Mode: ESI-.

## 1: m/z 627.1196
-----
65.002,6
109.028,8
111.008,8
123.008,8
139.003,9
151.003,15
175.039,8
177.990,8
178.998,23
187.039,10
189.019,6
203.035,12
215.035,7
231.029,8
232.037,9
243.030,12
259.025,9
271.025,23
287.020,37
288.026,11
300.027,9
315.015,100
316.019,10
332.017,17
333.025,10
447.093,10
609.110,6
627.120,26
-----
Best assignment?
C26H27O18-; most likely C26H28O18 as [M-H]-. No structure assigned. Class: Flavonoids. Estimated probability 0.99. CE 27.5.
Peak formulas, by exact mass: 175.039 C10H7O3-; 187.039 C11H7O3-; 203.035 C11H7O4-; 215.035 C12H7O4-; 231.029 C12H7O5-; 243.030 C13H7O5-; 259.025 C13H7O6-; 332.017 C15H8O9-•; 333.025 C15H9O9-; 447.093 C21H19O11-; 609.110 C26H25O17-; 627.120 C26H27O18- precursor

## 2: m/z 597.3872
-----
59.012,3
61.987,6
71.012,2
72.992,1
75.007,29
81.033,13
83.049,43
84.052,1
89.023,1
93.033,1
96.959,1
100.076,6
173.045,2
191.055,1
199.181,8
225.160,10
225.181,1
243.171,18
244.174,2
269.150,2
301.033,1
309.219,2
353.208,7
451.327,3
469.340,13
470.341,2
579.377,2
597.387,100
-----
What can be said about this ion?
The ion is C30H53N4O8-. Class: Fatty Acyls. Estimated probability 1.00. CE 27.5.
Peak formulas, by exact mass: 81.033 C3H3N3-•; 225.160 C12H21N2O2-; 243.171 C12H23N2O3-; 353.208 C18H29N2O5-; 451.327 C23H47O8-; 469.340 C24H45N4O5-; 579.377 C30H51N4O7-; 597.387 C30H53N4O8- precursor

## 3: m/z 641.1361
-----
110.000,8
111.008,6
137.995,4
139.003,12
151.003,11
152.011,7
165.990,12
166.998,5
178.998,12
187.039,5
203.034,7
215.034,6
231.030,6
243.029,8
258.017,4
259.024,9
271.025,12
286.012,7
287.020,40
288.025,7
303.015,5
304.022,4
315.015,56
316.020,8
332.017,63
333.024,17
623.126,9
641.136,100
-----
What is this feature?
C27H29O18-; most likely C27H30O18 as [M-H]-. No structure assigned. Class: Flavonoids. Estimated probability 1.00. CE 27.5.
Peak formulas, by exact mass: 152.011 C7H4O4-•; 187.039 C11H7O3-; 203.034 C11H7O4-; 215.034 C12H7O4-; 231.030 C12H7O5-; 243.029 C13H7O5-; 259.024 C13H7O6-; 332.017 C15H8O9-•; 623.126 C27H27O17-; 641.136 C27H29O18- precursor

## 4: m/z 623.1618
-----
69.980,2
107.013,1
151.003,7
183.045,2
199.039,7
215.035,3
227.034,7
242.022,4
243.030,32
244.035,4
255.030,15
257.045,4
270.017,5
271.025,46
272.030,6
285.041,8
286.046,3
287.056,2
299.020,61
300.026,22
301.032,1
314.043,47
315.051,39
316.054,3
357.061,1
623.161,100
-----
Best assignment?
Level 2: isorhamnetin-3-O-rutinoside | C28H32O16 | [M-H]- | CC1OC(OCC2OC(Oc3c(-c4ccc(O)c(OC)c4)oc4cc(O)cc(O)c4c3=O)C(O)C(O)C2O)C(O)C(O)C1O Could also be COc1cc(-c2oc3cc(O)cc(O)c3c(=O)c2OCC2OC(OC3OC(C)C(O)C(O)C3O)C(O)C(O)C2O)ccc1O. (Phenylpropanoids and polyketides > Flavonoids). CE 27.5.
Peak formulas, by exact mass: 183.045 C12H7O2-; 199.039 C12H7O3-; 215.035 C12H7O4-; 227.034 C13H7O4-; 243.030 C13H7O5-; 257.045 C14H9O5-; 285.041 C15H9O6-; 287.056 C15H11O6-; 300.026 C15H8O7-•; 314.043 C16H10O7-•; 315.051 C16H11O7-; 623.161 C28H31O16- precursor

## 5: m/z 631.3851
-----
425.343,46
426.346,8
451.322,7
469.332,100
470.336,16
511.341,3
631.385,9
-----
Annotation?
C36H55O9-; most likely C36H56O9 as [M-H]-. No structure assigned. Estimated probability 0.97. CE 27.5.
Peak formulas, by exact mass: 425.343 C29H45O2-; 451.322 C30H43O3-; 469.332 C30H45O4-; 631.385 C36H55O9- precursor

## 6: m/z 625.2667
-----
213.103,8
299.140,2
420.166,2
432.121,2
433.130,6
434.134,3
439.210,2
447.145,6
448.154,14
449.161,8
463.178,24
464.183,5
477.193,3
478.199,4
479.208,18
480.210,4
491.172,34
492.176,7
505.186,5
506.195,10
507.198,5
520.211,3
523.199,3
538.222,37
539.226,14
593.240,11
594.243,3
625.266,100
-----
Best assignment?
C35H37N4O7-; most likely C35H38N4O7 as [M-H]-. No structure assigned. Estimated probability 0.94. CE 27.5.
Peak formulas, by exact mass: 213.103 C13H13N2O-; 299.140 C17H19N2O3-; 478.199 C26H28N3O6-; 491.172 C29H23N4O4-; 505.186 C27H27N3O7-•; 506.195 C27H28N3O7-; 520.211 C28H30N3O7-; 523.199 C30H27N4O5-; 593.240 C34H33N4O6-; 625.266 C35H37N4O7- precursor

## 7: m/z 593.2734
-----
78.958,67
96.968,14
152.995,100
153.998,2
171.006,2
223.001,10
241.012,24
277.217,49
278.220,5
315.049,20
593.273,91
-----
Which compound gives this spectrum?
LPI 18:3, C27H47O12P, [M-H]-; lysophosphatidylinositol by its class-specific fragments. CE 27.5.
Peak formulas, by exact mass: 152.995 C3H6O5P-; 223.001 C6H8O7P-; 241.012 C6H10O8P-; 277.217 C18H29O2-; 315.049 C9H16O10P-; 593.273 C27H46O12P- precursor

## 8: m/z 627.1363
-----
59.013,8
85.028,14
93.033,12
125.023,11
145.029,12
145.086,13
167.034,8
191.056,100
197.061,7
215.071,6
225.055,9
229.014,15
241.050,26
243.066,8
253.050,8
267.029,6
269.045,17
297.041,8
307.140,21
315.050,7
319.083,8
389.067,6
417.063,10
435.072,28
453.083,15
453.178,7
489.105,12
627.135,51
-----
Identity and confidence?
The ion is C30H27O15-. Estimated probability 0.99. CE 27.5.
Peak formulas, by exact mass: 125.023 C6H5O3-; 145.029 C9H5O2-; 145.086 C7H13O3-; 167.034 C8H7O4-; 191.056 C7H11O6-; 197.061 C13H9O2-; 215.071 C13H11O3-; 225.055 C14H9O3-; 241.050 C14H9O4-; 243.066 C14H11O4-; 253.050 C15H9O4-; 269.045 C15H9O5-; 297.041 C16H9O6-; 315.050 C16H11O7-; 319.083 C16H15O7-; 389.067 C22H13O7-; 435.072 C23H15O9-; 453.083 C23H17O10-; 489.105 C23H21O12-; 627.135 C30H27O15- precursor

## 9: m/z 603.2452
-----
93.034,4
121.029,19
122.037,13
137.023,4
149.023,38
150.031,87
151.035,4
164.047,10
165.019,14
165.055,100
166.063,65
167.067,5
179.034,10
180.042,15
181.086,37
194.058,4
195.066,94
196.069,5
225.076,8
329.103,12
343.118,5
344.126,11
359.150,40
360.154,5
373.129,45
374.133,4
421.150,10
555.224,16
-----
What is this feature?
C31H39O12-; most likely C31H40O12 as [M-H]-. No structure assigned. Class: Dibenzylbutane lignans. Estimated probability 0.98. CE 27.5.
Peak formulas, by exact mass: 122.037 C7H6O2-•; 149.023 C8H5O3-; 150.031 C8H6O3-•; 164.047 C9H8O3-•; 165.019 C8H5O4-; 165.055 C9H9O3-; 166.063 C9H10O3-•; 179.034 C9H7O4-; 180.042 C9H8O4-•; 181.086 C10H13O3-; 195.066 C10H11O4-; 225.076 C11H13O5-; 329.103 C18H17O6-; 343.118 C19H19O6-; 344.126 C19H20O6-•; 359.150 C20H23O6-; 373.129 C20H21O7-; 421.150 C21H25O9-; 555.224 C30H35O10-
Chance of each structure for C31H40O12 [M-H]-: COc1cc(C(O)C(CO)Oc2ccc(C(O)C(CO)Oc3c(OC)cc(CCCO)cc3OC)cc2OC)ccc1O 0.18; COc1cc(C(O)C(CO)Oc2c(OC)cc(C(O)C(CO)Oc3ccc(CCCO)cc3OC)cc2OC)ccc1O (in silico) 0.11; none of these 0.71

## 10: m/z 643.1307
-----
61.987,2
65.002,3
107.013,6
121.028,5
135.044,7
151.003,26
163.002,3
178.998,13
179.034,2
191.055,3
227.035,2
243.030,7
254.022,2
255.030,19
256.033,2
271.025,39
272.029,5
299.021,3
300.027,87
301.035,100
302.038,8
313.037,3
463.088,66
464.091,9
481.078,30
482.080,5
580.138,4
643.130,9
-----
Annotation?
C30H27O16-; most likely C30H28O16 as [M-H]-. No structure assigned. Class: Flavonoids. Estimated probability 0.95. CE 27.5.
Peak formulas, by exact mass: 135.044 C8H7O2-; 243.030 C13H7O5-; 300.027 C15H8O7-•; 301.035 C15H9O7-; 463.088 C21H19O12-; 481.078 C24H17O11-; 643.130 C30H27O16- precursor

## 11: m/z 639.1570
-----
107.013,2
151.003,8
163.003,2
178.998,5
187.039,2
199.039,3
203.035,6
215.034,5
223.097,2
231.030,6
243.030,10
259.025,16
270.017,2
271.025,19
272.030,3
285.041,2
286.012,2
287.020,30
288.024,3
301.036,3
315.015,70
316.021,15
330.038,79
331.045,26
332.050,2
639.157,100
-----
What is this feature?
C28H31O17-; most likely C28H32O17 as [M-H]-. No structure assigned. Class: Flavonoids. Estimated probability 0.99. CE 27.5.
Peak formulas, by exact mass: 203.035 C11H7O4-; 215.034 C12H7O4-; 231.030 C12H7O5-; 243.030 C13H7O5-; 259.025 C13H7O6-; 330.038 C16H10O8-•; 331.045 C16H11O8-; 639.157 C28H31O17- precursor

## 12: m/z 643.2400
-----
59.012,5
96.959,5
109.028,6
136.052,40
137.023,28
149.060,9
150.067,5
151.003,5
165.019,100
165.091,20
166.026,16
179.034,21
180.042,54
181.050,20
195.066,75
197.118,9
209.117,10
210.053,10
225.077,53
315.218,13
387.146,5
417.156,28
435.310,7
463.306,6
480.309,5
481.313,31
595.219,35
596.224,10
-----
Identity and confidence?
The ion is C33H39O13-. Class: Furanoid lignans. Estimated probability 0.99. CE 27.5.
Peak formulas, by exact mass: 137.023 C7H5O3-; 149.060 C9H9O2-; 165.019 C8H5O4-; 165.091 C10H13O2-; 179.034 C9H7O4-; 180.042 C9H8O4-•; 195.066 C10H11O4-; 197.118 C11H17O3-; 225.077 C11H13O5-; 315.218 C17H31O5-; 387.146 C21H23O7-; 417.156 C22H25O8-; 595.219 C32H35O11-

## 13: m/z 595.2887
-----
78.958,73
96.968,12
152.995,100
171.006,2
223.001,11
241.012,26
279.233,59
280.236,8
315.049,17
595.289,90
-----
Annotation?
LPI 18:2, C27H49O12P, [M-H]-; lysophosphatidylinositol by its class-specific fragments. Double-bond position and branching are not determined. CE 27.5.
Peak formulas, by exact mass: 152.995 C3H6O5P-; 223.001 C6H8O7P-; 241.012 C6H10O8P-; 279.233 C18H31O2-; 315.049 C9H16O10P-; 595.289 C27H48O12P- precursor

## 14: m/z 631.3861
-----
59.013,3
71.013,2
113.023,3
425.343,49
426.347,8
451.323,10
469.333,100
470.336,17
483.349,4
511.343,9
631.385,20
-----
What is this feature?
C36H55O9-; most likely C36H56O9 as [M-H]-. No structure assigned. Estimated probability 0.97. CE 27.5.
Peak formulas, by exact mass: 425.343 C29H45O2-; 451.323 C30H43O3-; 469.333 C30H45O4-; 511.343 C32H47O5-; 631.385 C36H55O9- precursor

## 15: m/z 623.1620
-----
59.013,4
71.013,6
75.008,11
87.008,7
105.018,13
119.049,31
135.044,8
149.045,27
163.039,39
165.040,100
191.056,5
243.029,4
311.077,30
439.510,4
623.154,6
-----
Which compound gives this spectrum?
The ion is C28H31O16-. Estimated probability 0.93. CE 27.5.
Peak formulas, by exact mass: 71.013 C3H3O2-; 105.018 C3H5O4-; 119.049 C8H7O-; 135.044 C8H7O2-; 149.045 C5H9O5-; 163.039 C9H7O3-; 165.040 C5H9O6-; 191.056 C7H11O6-; 311.077 C14H15O8-

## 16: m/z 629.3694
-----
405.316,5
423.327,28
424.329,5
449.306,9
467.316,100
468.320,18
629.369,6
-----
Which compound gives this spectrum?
C36H53O9-; most likely C36H54O9 as [M-H]-. No structure assigned. Estimated probability 0.96. CE 27.5.
Peak formulas, by exact mass: 405.316 C29H41O-; 423.327 C29H43O2-; 449.306 C30H41O3-; 467.316 C30H43O4-; 629.369 C36H53O9- precursor

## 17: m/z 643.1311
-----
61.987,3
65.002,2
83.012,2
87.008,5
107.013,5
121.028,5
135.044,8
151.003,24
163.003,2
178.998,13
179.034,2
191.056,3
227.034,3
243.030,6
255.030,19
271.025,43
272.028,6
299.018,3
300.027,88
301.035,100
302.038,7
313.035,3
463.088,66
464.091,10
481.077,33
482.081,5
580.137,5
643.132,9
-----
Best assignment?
C30H27O16-; most likely C30H28O16 as [M-H]-. No structure assigned. Class: Flavonoids. Estimated probability 0.95. CE 27.5.
Peak formulas, by exact mass: 135.044 C8H7O2-; 243.030 C13H7O5-; 300.027 C15H8O7-•; 301.035 C15H9O7-; 463.088 C21H19O12-; 481.077 C24H17O11-; 643.132 C30H27O16- precursor

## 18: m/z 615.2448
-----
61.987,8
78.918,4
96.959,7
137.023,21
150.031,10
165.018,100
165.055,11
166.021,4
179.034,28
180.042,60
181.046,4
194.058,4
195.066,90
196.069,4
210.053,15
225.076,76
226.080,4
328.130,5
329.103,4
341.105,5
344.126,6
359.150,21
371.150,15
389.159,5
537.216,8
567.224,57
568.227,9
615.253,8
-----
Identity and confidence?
C32H39O12-; most likely C32H40O12 as [M-H]-. No structure assigned. Estimated probability 0.99. CE 27.5.
Peak formulas, by exact mass: 137.023 C7H5O3-; 165.018 C8H5O4-; 165.055 C9H9O3-; 179.034 C9H7O4-; 180.042 C9H8O4-•; 195.066 C10H11O4-; 210.053 C10H10O5-•; 225.076 C11H13O5-; 359.150 C20H23O6-; 371.150 C21H23O6-; 567.224 C31H35O10-
Chance of each structure for C32H40O12 [M-H]-: COc1cc(C(O)C(CO)Oc2c(OC)cc(C3Oc4c(OC)cc(CCCO)cc4C3CO)cc2OC)cc(OC)c1O (in silico) 0.14; none of these 0.86

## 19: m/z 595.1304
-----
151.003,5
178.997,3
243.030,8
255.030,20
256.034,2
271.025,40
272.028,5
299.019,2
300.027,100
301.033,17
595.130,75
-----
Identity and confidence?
C26H27O16-; most likely C26H28O16 as [M-H]-. No structure assigned. Class: Flavonoids. Estimated probability 0.99. CE 27.5.
Peak formulas, by exact mass: 243.030 C13H7O5-; 300.027 C15H8O7-•; 595.130 C26H27O16- precursor
Chance of each structure for C26H28O16 [M-H]-: Quercetin 3-sambubioside, O=c1c(OC2OC(CO)C(O)C(O)C2OC2OCC(O)C(O)C2O)c(-c2ccc(O)c(O)c2)oc2cc(O)cc(O)c12 0.20; O=c1c(OC2OC(CO)C(O)C(O)C2OC2OC(CO)C(O)C2O)c(-c2ccc(O)c(O)c2)oc2cc(O)cc(O)c12 0.10; O=c1c(OC2OC(CO)C(O)C2OC2OC(CO)C(O)C(O)C2O)c(-c2ccc(O)c(O)c2)oc2cc(O)cc(O)c12 0.04; none of these 0.66

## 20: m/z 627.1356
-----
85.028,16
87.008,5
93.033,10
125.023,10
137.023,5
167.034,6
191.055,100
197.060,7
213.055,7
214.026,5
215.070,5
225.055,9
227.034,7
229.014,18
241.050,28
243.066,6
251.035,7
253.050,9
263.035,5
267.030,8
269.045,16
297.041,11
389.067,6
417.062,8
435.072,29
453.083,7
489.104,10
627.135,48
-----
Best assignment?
The ion is C30H27O15-. Estimated probability 0.99. CE 27.5.
Peak formulas, by exact mass: 125.023 C6H5O3-; 167.034 C8H7O4-; 191.055 C7H11O6-; 197.060 C13H9O2-; 213.055 C13H9O3-; 215.070 C13H11O3-; 225.055 C14H9O3-; 227.034 C13H7O4-; 241.050 C14H9O4-; 243.066 C14H11O4-; 253.050 C15H9O4-; 269.045 C15H9O5-; 297.041 C16H9O6-; 389.067 C22H13O7-; 417.062 C23H13O8-; 435.072 C23H15O9-; 453.083 C23H17O10-; 489.104 C23H21O12-; 627.135 C30H27O15- precursor

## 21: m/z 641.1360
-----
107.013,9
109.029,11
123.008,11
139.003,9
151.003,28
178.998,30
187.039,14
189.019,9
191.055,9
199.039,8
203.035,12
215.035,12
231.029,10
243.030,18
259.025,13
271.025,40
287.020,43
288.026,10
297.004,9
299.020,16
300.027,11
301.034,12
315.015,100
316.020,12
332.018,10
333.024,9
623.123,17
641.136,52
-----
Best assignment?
C27H29O18-; most likely C27H30O18 as [M-H]-. No structure assigned. Class: Flavonoids. Estimated probability 0.98. CE 27.5.
Peak formulas, by exact mass: 187.039 C11H7O3-; 191.055 C7H11O6-; 203.035 C11H7O4-; 215.035 C12H7O4-; 243.030 C13H7O5-; 259.025 C13H7O6-; 300.027 C15H8O7-•; 332.018 C15H8O9-•; 333.024 C15H9O9-; 641.136 C27H29O18- precursor

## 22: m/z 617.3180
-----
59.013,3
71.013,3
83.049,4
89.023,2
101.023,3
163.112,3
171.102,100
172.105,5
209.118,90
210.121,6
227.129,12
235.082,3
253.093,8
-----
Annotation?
C30H49O13-; most likely C30H50O13 as [M-H]-. No structure assigned. Class: Fatty Acyls. Estimated probability 0.91. CE 27.5.
Peak formulas, by exact mass: 171.102 C9H15O3-; 209.118 C12H17O3-; 227.129 C12H19O4-; 253.093 C9H17O8-

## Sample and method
Source given for the study: Kadsura longipedunculata
Acquired on: Q Exactive
Study: Reference metabolome of Kadsura longipedunculata, several tissues, redundant spectra removed
